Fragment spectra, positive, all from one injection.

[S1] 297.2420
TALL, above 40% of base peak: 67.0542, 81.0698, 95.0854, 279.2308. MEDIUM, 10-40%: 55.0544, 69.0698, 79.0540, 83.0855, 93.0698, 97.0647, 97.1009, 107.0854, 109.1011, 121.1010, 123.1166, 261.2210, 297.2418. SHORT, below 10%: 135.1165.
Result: Ion formula C18H33O3+; adduct and structure open. RT = 7.9 min.
Fragment ions: 55.0544: C4H7+; 67.0542: C5H7+; 69.0698: C5H9+; 79.0540: C6H7+; 81.0698: C6H9+; 83.0855: C6H11+; 93.0698: C7H9+; 95.0854: C7H11+; 97.0647: C6H9O+; 97.1009: C7H13+; 107.0854: C8H11+ (C10H22O3 lost); 109.1011: C8H13+ (C10H20O3 lost); 121.1010: C9H13+ (C9H20O3 lost); 123.1166: C9H15+ (C9H18O3 lost); 135.1165: C10H15+ (C8H18O3 lost); 261.2210: C18H29O+ (2 H2O lost); 279.2308: C18H31O2+ (H2O lost); 297.2418: precursor

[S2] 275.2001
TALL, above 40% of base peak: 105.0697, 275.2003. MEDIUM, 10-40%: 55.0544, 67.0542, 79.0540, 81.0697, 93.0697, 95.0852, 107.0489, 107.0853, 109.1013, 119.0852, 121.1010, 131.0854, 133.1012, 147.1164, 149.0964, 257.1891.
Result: Ion formula C18H27O2+; adduct and structure open. Possibly formed in the source. RT = 7.9 min.
Fragment ions: 55.0544: C4H7+; 67.0542: C5H7+; 79.0540: C6H7+ (C12H20O2 lost); 81.0697: C6H9+ (C12H18O2 lost); 93.0697: C7H9+ (C11H18O2 lost); 95.0852: C7H11+ (C11H16O2 lost); 105.0697: C8H9+ (C10H18O2 lost); 107.0489: C7H7O+ (C11H20O lost); 107.0853: C8H11+ (C10H16O2 lost); 109.1013: C8H13+ (C10H14O2 lost); 119.0852: C9H11+ (C9H16O2 lost); 121.1010: C9H13+ (C9H14O2 lost); 131.0854: C10H11+ (C8H16O2 lost); 133.1012: C10H13+ (C8H14O2 lost); 147.1164: C11H15+ (C7H12O2 lost); 149.0964: C10H13O+ (C8H14O lost); 257.1891: C18H25O+ (H2O lost); 275.2003: precursor

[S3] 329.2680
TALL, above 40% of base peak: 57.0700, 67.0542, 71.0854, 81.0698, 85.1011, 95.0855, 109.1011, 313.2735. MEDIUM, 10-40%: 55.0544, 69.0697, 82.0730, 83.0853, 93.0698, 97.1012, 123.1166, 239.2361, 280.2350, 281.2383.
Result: Ion formula C19H37O4+; adduct and structure open. Another ion of the same compound would help confirm this. RT = 7.9 min.
Fragment ions: 55.0544: C4H7+; 57.0700: C4H9+; 67.0542: C5H7+; 69.0697: C5H9+; 71.0854: C5H11+; 81.0698: C6H9+; 83.0853: C6H11+; 85.1011: C6H13+; 93.0698: C7H9+; 95.0855: C7H11+; 97.1012: C7H13+; 109.1011: C8H13+; 123.1166: C9H15+; 239.2361: C16H31O+ (C3H6O3 lost)

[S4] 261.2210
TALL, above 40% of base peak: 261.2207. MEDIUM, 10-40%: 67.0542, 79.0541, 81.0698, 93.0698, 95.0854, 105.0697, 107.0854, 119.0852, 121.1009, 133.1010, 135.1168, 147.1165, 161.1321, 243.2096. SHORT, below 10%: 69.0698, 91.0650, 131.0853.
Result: Ion formula C18H29O+; adduct and structure open. RT = 7.9 min.
Fragment ions: 67.0542: C5H7+ (C13H22O lost); 69.0698: C5H9+ (C13H20O lost); 79.0541: C6H7+ (C12H22O lost); 81.0698: C6H9+ (C12H20O lost); 93.0698: C7H9+ (C11H20O lost); 95.0854: C7H11+ (C11H18O lost); 105.0697: C8H9+ (C10H20O lost); 107.0854: C8H11+ (C10H18O lost); 119.0852: C9H11+ (C9H18O lost); 121.1009: C9H13+ (C9H16O lost); 131.0853: C10H11+ (C8H18O lost); 133.1010: C10H13+ (C8H16O lost); 135.1168: C10H15+ (C8H14O lost); 147.1165: C11H15+ (C7H14O lost); 161.1321: C12H17+ (C6H12O lost); 243.2096: C18H27+ (H2O lost); 261.2207: precursor

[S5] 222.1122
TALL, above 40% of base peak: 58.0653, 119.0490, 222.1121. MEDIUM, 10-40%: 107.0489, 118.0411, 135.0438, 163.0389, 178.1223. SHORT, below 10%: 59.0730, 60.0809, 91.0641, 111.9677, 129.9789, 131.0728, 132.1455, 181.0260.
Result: Ion formula C12H16NO3+; adduct and structure open. RT = 7.9 min.
Fragment ions: 58.0653: C3H8N+ (C9H8O3 lost); 60.0809: C3H10N+ (C9H6O3 lost); 107.0489: C7H7O+ (C5H9NO2 lost); 118.0411: C8H6O+•; 119.0490: C8H7O+ (C4H9NO2 lost); 135.0438: C8H7O2+ (C4H9NO lost); 163.0389: C9H7O3+ (C3H9N lost); 178.1223: C11H16NO+ (CO2 lost); 222.1121: precursor

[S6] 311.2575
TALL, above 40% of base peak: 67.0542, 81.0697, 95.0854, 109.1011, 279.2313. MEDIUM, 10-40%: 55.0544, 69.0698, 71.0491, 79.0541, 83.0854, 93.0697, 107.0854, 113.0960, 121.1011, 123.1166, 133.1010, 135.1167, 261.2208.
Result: Ion formula C19H35O3+; adduct and structure open. RT = 7.9 min.
Fragment ions: 55.0544: C4H7+; 67.0542: C5H7+; 69.0698: C5H9+; 71.0491: C4H7O+; 79.0541: C6H7+; 81.0697: C6H9+; 83.0854: C6H11+; 93.0697: C7H9+; 95.0854: C7H11+; 107.0854: C8H11+; 109.1011: C8H13+; 113.0960: C7H13O+ (C12H22O2 lost); 121.1011: C9H13+ (C10H22O3 lost); 123.1166: C9H15+ (C10H20O3 lost); 133.1010: C10H13+ (C9H22O3 lost); 135.1167: C10H15+ (C9H20O3 lost); 261.2208: C18H29O+ (CH6O2 lost); 279.2313: C18H31O2+ (CH4O lost)

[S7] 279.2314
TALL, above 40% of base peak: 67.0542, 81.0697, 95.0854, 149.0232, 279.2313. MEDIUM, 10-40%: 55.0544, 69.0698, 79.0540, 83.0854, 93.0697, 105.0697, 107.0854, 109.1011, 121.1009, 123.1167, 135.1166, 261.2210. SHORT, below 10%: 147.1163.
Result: Ion formula C18H31O2+; adduct and structure open. Class: Fatty Acyls. Possibly formed in the source. RT = 7.9 min.
Fragment ions: 55.0544: C4H7+; 67.0542: C5H7+; 69.0698: C5H9+; 79.0540: C6H7+; 81.0697: C6H9+ (C12H22O2 lost); 83.0854: C6H11+ (C12H20O2 lost); 93.0697: C7H9+ (C11H22O2 lost); 95.0854: C7H11+ (C11H20O2 lost); 105.0697: C8H9+ (C10H22O2 lost); 107.0854: C8H11+ (C10H20O2 lost); 109.1011: C8H13+ (C10H18O2 lost); 121.1009: C9H13+ (C9H18O2 lost); 123.1167: C9H15+ (C9H16O2 lost); 135.1166: C10H15+ (C8H16O2 lost); 147.1163: C11H15+ (C7H16O2 lost); 261.2210: C18H29O+ (H2O lost); 279.2313: precursor

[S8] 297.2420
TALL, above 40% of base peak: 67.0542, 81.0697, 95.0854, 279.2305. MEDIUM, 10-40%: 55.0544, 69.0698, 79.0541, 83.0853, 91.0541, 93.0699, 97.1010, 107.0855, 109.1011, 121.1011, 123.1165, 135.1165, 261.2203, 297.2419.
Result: Ion formula C18H33O3+; adduct and structure open. RT = 7.9 min.
Fragment ions: 55.0544: C4H7+; 67.0542: C5H7+; 69.0698: C5H9+; 79.0541: C6H7+; 81.0697: C6H9+; 83.0853: C6H11+; 91.0541: C7H7+; 93.0699: C7H9+; 95.0854: C7H11+; 97.1010: C7H13+; 107.0855: C8H11+ (C10H22O3 lost); 109.1011: C8H13+ (C10H20O3 lost); 121.1011: C9H13+ (C9H20O3 lost); 123.1165: C9H15+ (C9H18O3 lost); 135.1165: C10H15+ (C8H18O3 lost); 261.2203: C18H29O+ (2 H2O lost); 279.2305: C18H31O2+ (H2O lost); 297.2419: precursor

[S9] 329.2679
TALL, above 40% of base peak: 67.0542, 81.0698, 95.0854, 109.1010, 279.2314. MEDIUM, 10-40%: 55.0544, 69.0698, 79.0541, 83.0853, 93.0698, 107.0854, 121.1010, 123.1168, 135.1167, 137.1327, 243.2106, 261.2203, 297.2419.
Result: C19H37O4+; most likely C19H36O4 as [M+H]+. No structure assigned. RT = 8.0 min.
Fragment ions: 55.0544: C4H7+; 67.0542: C5H7+; 69.0698: C5H9+; 79.0541: C6H7+; 81.0698: C6H9+; 83.0853: C6H11+; 93.0698: C7H9+; 95.0854: C7H11+; 107.0854: C8H11+; 109.1010: C8H13+; 121.1010: C9H13+; 123.1168: C9H15+; 135.1167: C10H15+ (C9H22O4 lost); 137.1327: C10H17+ (C9H20O4 lost); 243.2106: C18H27+ (CH10O4 lost); 261.2203: C18H29O+ (CH8O3 lost); 279.2314: C18H31O2+ (CH6O2 lost); 297.2419: C18H33O3+ (CH4O lost)

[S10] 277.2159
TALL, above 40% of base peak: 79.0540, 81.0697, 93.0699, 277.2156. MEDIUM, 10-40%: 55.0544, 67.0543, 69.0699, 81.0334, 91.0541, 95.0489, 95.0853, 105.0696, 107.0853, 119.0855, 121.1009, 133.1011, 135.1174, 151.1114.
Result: Ion formula C18H29O2+; adduct and structure open. RT = 8.0 min.
Fragment ions: 55.0544: C4H7+; 67.0543: C5H7+; 69.0699: C5H9+; 79.0540: C6H7+ (C12H22O2 lost); 81.0334: C5H5O+ (C13H24O lost); 81.0697: C6H9+ (C12H20O2 lost); 91.0541: C7H7+ (C11H22O2 lost); 93.0699: C7H9+ (C11H20O2 lost); 95.0489: C6H7O+ (C12H22O lost); 95.0853: C7H11+ (C11H18O2 lost); 105.0696: C8H9+ (C10H20O2 lost); 107.0853: C8H11+ (C10H18O2 lost); 119.0855: C9H11+ (C9H18O2 lost); 121.1009: C9H13+ (C9H16O2 lost); 133.1011: C10H13+ (C8H16O2 lost); 135.1174: C10H15+ (C8H14O2 lost); 151.1114: C10H15O+ (C8H14O lost); 277.2156: precursor

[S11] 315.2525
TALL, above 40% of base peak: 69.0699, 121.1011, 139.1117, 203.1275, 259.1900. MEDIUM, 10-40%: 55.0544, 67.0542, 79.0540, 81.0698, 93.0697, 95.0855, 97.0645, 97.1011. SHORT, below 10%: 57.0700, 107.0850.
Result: [M+H]+ of Dibutyl sebacate (C18H34O4); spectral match. CCCCOC(=O)CCCCCCCCC(=O)OCCCC. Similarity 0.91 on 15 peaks. RT = 8.0 min.
Fragment ions: 55.0544: C4H7+; 57.0700: C4H9+ (*CCCC); 67.0542: C5H7+; 69.0699: C5H9+; 79.0540: C6H7+; 81.0698: C6H9+; 93.0697: C7H9+; 95.0855: C7H11+; 97.0645: C6H9O+; 97.1011: C7H13+; 107.0850: C8H11+; 121.1011: C9H13+ (C9H22O4 lost); 139.1117: C9H15O+ (C9H20O3 lost); 203.1275: C10H19O4+ (C8H16 lost); 259.1900: C14H27O4+ (*OC(=O)CCCCCCCCC(=O)OCCCC)

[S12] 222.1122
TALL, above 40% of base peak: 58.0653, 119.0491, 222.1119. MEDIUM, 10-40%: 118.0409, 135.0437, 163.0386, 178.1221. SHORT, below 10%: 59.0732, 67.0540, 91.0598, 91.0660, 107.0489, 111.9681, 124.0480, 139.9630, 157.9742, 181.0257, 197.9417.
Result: Ion formula C12H16NO3+; adduct and structure open. RT = 8.0 min.
Fragment ions: 58.0653: C3H8N+ (C9H8O3 lost); 67.0540: C5H7+ (C7H9NO3 lost); 107.0489: C7H7O+ (C5H9NO2 lost); 118.0409: C8H6O+•; 119.0491: C8H7O+ (C4H9NO2 lost); 135.0437: C8H7O2+ (C4H9NO lost); 163.0386: C9H7O3+ (C3H9N lost); 178.1221: C11H16NO+ (CO2 lost); 222.1119: precursor

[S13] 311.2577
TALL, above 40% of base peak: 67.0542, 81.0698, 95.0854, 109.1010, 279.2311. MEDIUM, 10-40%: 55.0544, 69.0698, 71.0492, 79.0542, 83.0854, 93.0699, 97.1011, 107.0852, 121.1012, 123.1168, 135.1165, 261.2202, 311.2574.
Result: Ion formula C19H35O3+; adduct and structure open. RT = 8.0 min.
Fragment ions: 55.0544: C4H7+; 67.0542: C5H7+; 69.0698: C5H9+; 71.0492: C4H7O+; 79.0542: C6H7+; 81.0698: C6H9+; 83.0854: C6H11+; 93.0699: C7H9+; 95.0854: C7H11+; 97.1011: C7H13+; 107.0852: C8H11+; 109.1010: C8H13+; 121.1012: C9H13+ (C10H22O3 lost); 123.1168: C9H15+ (C10H20O3 lost); 135.1165: C10H15+ (C9H20O3 lost); 261.2202: C18H29O+ (CH6O2 lost); 279.2311: C18H31O2+ (CH4O lost); 311.2574: precursor

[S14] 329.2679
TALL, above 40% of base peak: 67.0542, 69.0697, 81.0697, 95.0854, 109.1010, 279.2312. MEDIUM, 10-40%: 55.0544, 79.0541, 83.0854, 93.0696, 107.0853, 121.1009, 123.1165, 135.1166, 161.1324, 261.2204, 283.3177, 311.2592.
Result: C19H37O4+; most likely C19H36O4 as [M+H]+. No structure assigned. RT = 8.0 min.
Fragment ions: 55.0544: C4H7+; 67.0542: C5H7+; 69.0697: C5H9+; 79.0541: C6H7+; 81.0697: C6H9+; 83.0854: C6H11+; 93.0696: C7H9+; 95.0854: C7H11+; 107.0853: C8H11+; 109.1010: C8H13+; 121.1009: C9H13+; 123.1165: C9H15+; 135.1166: C10H15+ (C9H22O4 lost); 161.1324: C12H17+ (C7H20O4 lost); 261.2204: C18H29O+ (CH8O3 lost); 279.2312: C18H31O2+ (CH6O2 lost)

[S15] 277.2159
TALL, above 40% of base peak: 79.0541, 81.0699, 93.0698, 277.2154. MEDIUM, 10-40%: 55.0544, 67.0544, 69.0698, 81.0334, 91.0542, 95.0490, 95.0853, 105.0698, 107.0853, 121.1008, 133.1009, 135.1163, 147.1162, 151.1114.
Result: Ion formula C18H29O2+; adduct and structure open. RT = 8.0 min.
Fragment ions: 55.0544: C4H7+; 67.0544: C5H7+; 69.0698: C5H9+; 79.0541: C6H7+ (C12H22O2 lost); 81.0334: C5H5O+ (C13H24O lost); 81.0699: C6H9+ (C12H20O2 lost); 91.0542: C7H7+ (C11H22O2 lost); 93.0698: C7H9+ (C11H20O2 lost); 95.0490: C6H7O+ (C12H22O lost); 95.0853: C7H11+ (C11H18O2 lost); 105.0698: C8H9+ (C10H20O2 lost); 107.0853: C8H11+ (C10H18O2 lost); 121.1008: C9H13+ (C9H16O2 lost); 133.1009: C10H13+ (C8H16O2 lost); 135.1163: C10H15+ (C8H14O2 lost); 147.1162: C11H15+ (C7H14O2 lost); 151.1114: C10H15O+ (C8H14O lost); 277.2154: precursor

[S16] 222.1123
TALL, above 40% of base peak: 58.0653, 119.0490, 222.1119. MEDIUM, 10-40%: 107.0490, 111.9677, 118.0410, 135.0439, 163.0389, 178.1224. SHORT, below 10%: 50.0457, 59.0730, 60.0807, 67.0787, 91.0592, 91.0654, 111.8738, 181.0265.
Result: Ion formula C12H16NO3+; adduct and structure open. RT = 8.1 min.
Fragment ions: 58.0653: C3H8N+ (C9H8O3 lost); 60.0807: C3H10N+ (C9H6O3 lost); 107.0490: C7H7O+ (C5H9NO2 lost); 118.0410: C8H6O+•; 119.0490: C8H7O+ (C4H9NO2 lost); 135.0439: C8H7O2+ (C4H9NO lost); 163.0389: C9H7O3+ (C3H9N lost); 178.1224: C11H16NO+ (CO2 lost); 222.1119: precursor

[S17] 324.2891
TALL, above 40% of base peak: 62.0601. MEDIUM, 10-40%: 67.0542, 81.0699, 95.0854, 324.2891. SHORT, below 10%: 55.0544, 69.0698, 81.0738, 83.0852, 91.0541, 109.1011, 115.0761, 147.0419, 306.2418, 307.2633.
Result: Lipid NAE 18:2 (C20H37NO2, [M+H]+); chains and positions are not fixed. RT = 8.1 min.
Fragment ions: 55.0544: C4H7+; 62.0601: C2H8NO+; 67.0542: C5H7+; 69.0698: C5H9+; 81.0699: C6H9+; 95.0854: C7H11+; 109.1011: C8H13+; 307.2633: C20H35O2+ (NH3 lost); 324.2891: precursor

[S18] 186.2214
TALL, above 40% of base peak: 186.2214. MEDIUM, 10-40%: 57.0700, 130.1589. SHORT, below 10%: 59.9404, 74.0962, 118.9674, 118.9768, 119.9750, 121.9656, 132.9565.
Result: Ion formula C12H28N+; adduct and structure open. RT = 8.1 min.
Fragment ions: 57.0700: C4H9+ (C8H19N lost); 74.0962: C4H12N+ (C8H16 lost); 130.1589: C8H20N+ (C4H8 lost); 186.2214: precursor

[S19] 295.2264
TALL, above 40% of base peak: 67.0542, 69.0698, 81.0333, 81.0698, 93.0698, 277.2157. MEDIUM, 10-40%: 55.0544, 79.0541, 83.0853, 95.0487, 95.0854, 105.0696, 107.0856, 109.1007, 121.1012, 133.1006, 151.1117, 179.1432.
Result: Ion formula C18H31O3+; adduct and structure open. RT = 8.1 min.
Fragment ions: 55.0544: C4H7+; 67.0542: C5H7+; 69.0698: C5H9+; 79.0541: C6H7+; 81.0333: C5H5O+; 81.0698: C6H9+; 83.0853: C6H11+; 93.0698: C7H9+; 95.0487: C6H7O+; 95.0854: C7H11+; 105.0696: C8H9+ (C10H22O3 lost); 107.0856: C8H11+ (C10H20O3 lost); 109.1007: C8H13+ (C10H18O3 lost); 121.1012: C9H13+ (C9H18O3 lost); 133.1006: C10H13+ (C8H18O3 lost); 151.1117: C10H15O+ (C8H16O2 lost); 179.1432: C12H19O+ (C6H12O2 lost); 277.2157: C18H29O2+ (H2O lost)

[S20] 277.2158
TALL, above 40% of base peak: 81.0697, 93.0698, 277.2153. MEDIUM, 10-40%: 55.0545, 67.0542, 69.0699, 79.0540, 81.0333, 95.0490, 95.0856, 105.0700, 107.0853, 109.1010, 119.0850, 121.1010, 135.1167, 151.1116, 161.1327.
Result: Ion formula C18H29O2+; adduct and structure open. Possibly formed in the source. RT = 8.1 min.
Fragment ions: 55.0545: C4H7+; 67.0542: C5H7+; 69.0699: C5H9+; 79.0540: C6H7+ (C12H22O2 lost); 81.0333: C5H5O+ (C13H24O lost); 81.0697: C6H9+ (C12H20O2 lost); 93.0698: C7H9+ (C11H20O2 lost); 95.0490: C6H7O+ (C12H22O lost); 95.0856: C7H11+ (C11H18O2 lost); 105.0700: C8H9+ (C10H20O2 lost); 107.0853: C8H11+ (C10H18O2 lost); 109.1010: C8H13+ (C10H16O2 lost); 119.0850: C9H11+ (C9H18O2 lost); 121.1010: C9H13+ (C9H16O2 lost); 135.1167: C10H15+ (C8H14O2 lost); 151.1116: C10H15O+ (C8H14O lost); 161.1327: C12H17+ (C6H12O2 lost); 277.2153: precursor

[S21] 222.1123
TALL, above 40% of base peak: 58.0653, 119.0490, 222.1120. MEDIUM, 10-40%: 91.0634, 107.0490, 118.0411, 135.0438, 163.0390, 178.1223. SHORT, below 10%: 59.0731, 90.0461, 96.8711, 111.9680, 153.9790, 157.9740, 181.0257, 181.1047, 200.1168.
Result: Ion formula C12H16NO3+; adduct and structure open. RT = 8.1 min.
Fragment ions: 58.0653: C3H8N+ (C9H8O3 lost); 107.0490: C7H7O+ (C5H9NO2 lost); 118.0411: C8H6O+•; 119.0490: C8H7O+ (C4H9NO2 lost); 135.0438: C8H7O2+ (C4H9NO lost); 163.0390: C9H7O3+ (C3H9N lost); 178.1223: C11H16NO+ (CO2 lost); 222.1120: precursor

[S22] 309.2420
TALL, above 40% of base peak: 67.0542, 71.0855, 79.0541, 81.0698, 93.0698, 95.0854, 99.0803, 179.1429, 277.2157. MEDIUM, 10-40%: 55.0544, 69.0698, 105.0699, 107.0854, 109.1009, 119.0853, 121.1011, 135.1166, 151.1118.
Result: Ion formula C19H33O3+; adduct and structure open. RT = 8.1 min.
Fragment ions: 55.0544: C4H7+; 67.0542: C5H7+; 69.0698: C5H9+; 71.0855: C5H11+; 79.0541: C6H7+; 81.0698: C6H9+; 93.0698: C7H9+; 95.0854: C7H11+; 99.0803: C6H11O+; 105.0699: C8H9+; 107.0854: C8H11+; 109.1009: C8H13+; 119.0853: C9H11+ (C10H22O3 lost); 121.1011: C9H13+ (C10H20O3 lost); 135.1166: C10H15+ (C9H18O3 lost); 151.1118: C10H15O+ (C9H18O2 lost); 179.1429: C12H19O+ (C7H14O2 lost); 277.2157: C18H29O2+ (CH4O lost)

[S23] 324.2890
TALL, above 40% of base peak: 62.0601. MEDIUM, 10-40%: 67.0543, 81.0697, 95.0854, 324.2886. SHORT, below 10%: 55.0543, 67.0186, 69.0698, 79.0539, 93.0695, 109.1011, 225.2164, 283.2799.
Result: Lipid NAE 18:2 (C20H37NO2, [M+H]+); chains and positions are not fixed. RT = 8.1 min.
Fragment ions: 55.0543: C4H7+; 62.0601: C2H8NO+; 67.0543: C5H7+; 69.0698: C5H9+; 79.0539: C6H7+; 81.0697: C6H9+; 93.0695: C7H9+; 95.0854: C7H11+; 109.1011: C8H13+; 324.2886: precursor

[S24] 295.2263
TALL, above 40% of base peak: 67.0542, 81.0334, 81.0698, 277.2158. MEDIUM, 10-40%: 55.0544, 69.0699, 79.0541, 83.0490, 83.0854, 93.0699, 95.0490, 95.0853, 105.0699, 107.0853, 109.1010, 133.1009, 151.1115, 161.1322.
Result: Ion formula C18H31O3+; adduct and structure open. RT = 8.2 min.
Fragment ions: 55.0544: C4H7+; 67.0542: C5H7+; 69.0699: C5H9+; 79.0541: C6H7+; 81.0334: C5H5O+; 81.0698: C6H9+; 83.0490: C5H7O+; 83.0854: C6H11+; 93.0699: C7H9+; 95.0490: C6H7O+; 95.0853: C7H11+; 105.0699: C8H9+ (C10H22O3 lost); 107.0853: C8H11+ (C10H20O3 lost); 109.1010: C8H13+ (C10H18O3 lost); 133.1009: C10H13+ (C8H18O3 lost); 151.1115: C10H15O+ (C8H16O2 lost); 161.1322: C12H17+ (C6H14O3 lost); 277.2158: C18H29O2+ (H2O lost)

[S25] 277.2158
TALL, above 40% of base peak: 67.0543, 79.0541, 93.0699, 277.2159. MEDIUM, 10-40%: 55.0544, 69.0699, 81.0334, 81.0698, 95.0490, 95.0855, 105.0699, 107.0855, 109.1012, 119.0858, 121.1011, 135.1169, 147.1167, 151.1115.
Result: Ion formula C18H29O2+; adduct and structure open. Possibly formed in the source. RT = 8.2 min.
Fragment ions: 55.0544: C4H7+; 67.0543: C5H7+; 69.0699: C5H9+; 79.0541: C6H7+ (C12H22O2 lost); 81.0334: C5H5O+ (C13H24O lost); 81.0698: C6H9+ (C12H20O2 lost); 93.0699: C7H9+ (C11H20O2 lost); 95.0490: C6H7O+ (C12H22O lost); 95.0855: C7H11+ (C11H18O2 lost); 105.0699: C8H9+ (C10H20O2 lost); 107.0855: C8H11+ (C10H18O2 lost); 109.1012: C8H13+ (C10H16O2 lost); 119.0858: C9H11+ (C9H18O2 lost); 121.1011: C9H13+ (C9H16O2 lost); 135.1169: C10H15+ (C8H14O2 lost); 147.1167: C11H15+ (C7H14O2 lost); 151.1115: C10H15O+ (C8H14O lost); 277.2159: precursor

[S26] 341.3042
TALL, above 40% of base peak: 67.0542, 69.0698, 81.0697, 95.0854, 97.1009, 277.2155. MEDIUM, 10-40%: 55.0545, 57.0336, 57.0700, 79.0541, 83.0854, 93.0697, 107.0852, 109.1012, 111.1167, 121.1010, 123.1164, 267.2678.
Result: Ion formula C21H41O3+; adduct and structure open. RT = 8.2 min.
Candidates for C21H40O3 [M+H]+, with the chance of each: (2-heptadec-8-enyl-1,3-dioxolan-4-yl)methanol, CCCCCCCCC=CCCCCCCCC1OCC(CO)O1 (0.14); none of these (0.86)
Fragment ions: 55.0545: C4H7+; 57.0336: C3H5O+; 57.0700: C4H9+; 67.0542: C5H7+; 69.0698: C5H9+; 79.0541: C6H7+; 81.0697: C6H9+; 83.0854: C6H11+; 93.0697: C7H9+; 95.0854: C7H11+; 97.1009: C7H13+; 107.0852: C8H11+; 109.1012: C8H13+; 111.1167: C8H15+; 121.1010: C9H13+; 123.1164: C9H15+; 267.2678: C18H35O+ (C3H6O2 lost)

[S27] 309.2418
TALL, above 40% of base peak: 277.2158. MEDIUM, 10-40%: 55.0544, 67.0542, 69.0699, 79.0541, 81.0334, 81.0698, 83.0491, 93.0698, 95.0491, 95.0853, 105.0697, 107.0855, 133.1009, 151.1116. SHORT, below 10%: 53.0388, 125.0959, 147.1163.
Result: Ion formula C19H33O3+; adduct and structure open. RT = 8.2 min.
Fragment ions: 53.0388: C4H5+; 55.0544: C4H7+; 67.0542: C5H7+; 69.0699: C5H9+; 79.0541: C6H7+; 81.0334: C5H5O+; 81.0698: C6H9+; 83.0491: C5H7O+; 93.0698: C7H9+; 95.0491: C6H7O+; 95.0853: C7H11+; 105.0697: C8H9+; 107.0855: C8H11+; 125.0959: C8H13O+ (C11H20O2 lost); 133.1009: C10H13+ (C9H20O3 lost); 147.1163: C11H15+ (C8H18O3 lost); 151.1116: C10H15O+ (C9H18O2 lost); 277.2158: C18H29O2+ (CH4O lost)

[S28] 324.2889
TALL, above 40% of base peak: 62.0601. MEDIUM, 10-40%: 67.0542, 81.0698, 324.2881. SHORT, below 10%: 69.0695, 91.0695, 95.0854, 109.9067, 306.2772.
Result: Lipid NAE 18:2 (C20H37NO2, [M+H]+); chains and positions are not fixed. RT = 8.2 min.
Fragment ions: 62.0601: C2H8NO+; 67.0542: C5H7+; 69.0695: C5H9+; 81.0698: C6H9+; 95.0854: C7H11+; 324.2881: precursor

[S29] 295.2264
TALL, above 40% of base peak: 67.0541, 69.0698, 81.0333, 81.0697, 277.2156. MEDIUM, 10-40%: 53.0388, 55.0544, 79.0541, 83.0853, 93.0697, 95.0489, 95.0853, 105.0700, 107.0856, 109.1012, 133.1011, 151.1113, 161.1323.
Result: Ion formula C18H31O3+; adduct and structure open. RT = 8.2 min.
Fragment ions: 53.0388: C4H5+; 55.0544: C4H7+; 67.0541: C5H7+; 69.0698: C5H9+; 79.0541: C6H7+; 81.0333: C5H5O+; 81.0697: C6H9+; 83.0853: C6H11+; 93.0697: C7H9+; 95.0489: C6H7O+; 95.0853: C7H11+; 105.0700: C8H9+ (C10H22O3 lost); 107.0856: C8H11+ (C10H20O3 lost); 109.1012: C8H13+ (C10H18O3 lost); 133.1011: C10H13+ (C8H18O3 lost); 151.1113: C10H15O+ (C8H16O2 lost); 161.1323: C12H17+ (C6H14O3 lost); 277.2156: C18H29O2+ (H2O lost)

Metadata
Organism: Mus musculus
Mass spectrometer: Q Exactive
Extract: 70% methanol
Material: feces
Genotype: heterozygous Baat knockout
Study: BAAT knockout mouse metabolome
Tags: Mouse, bile acid, BAAT
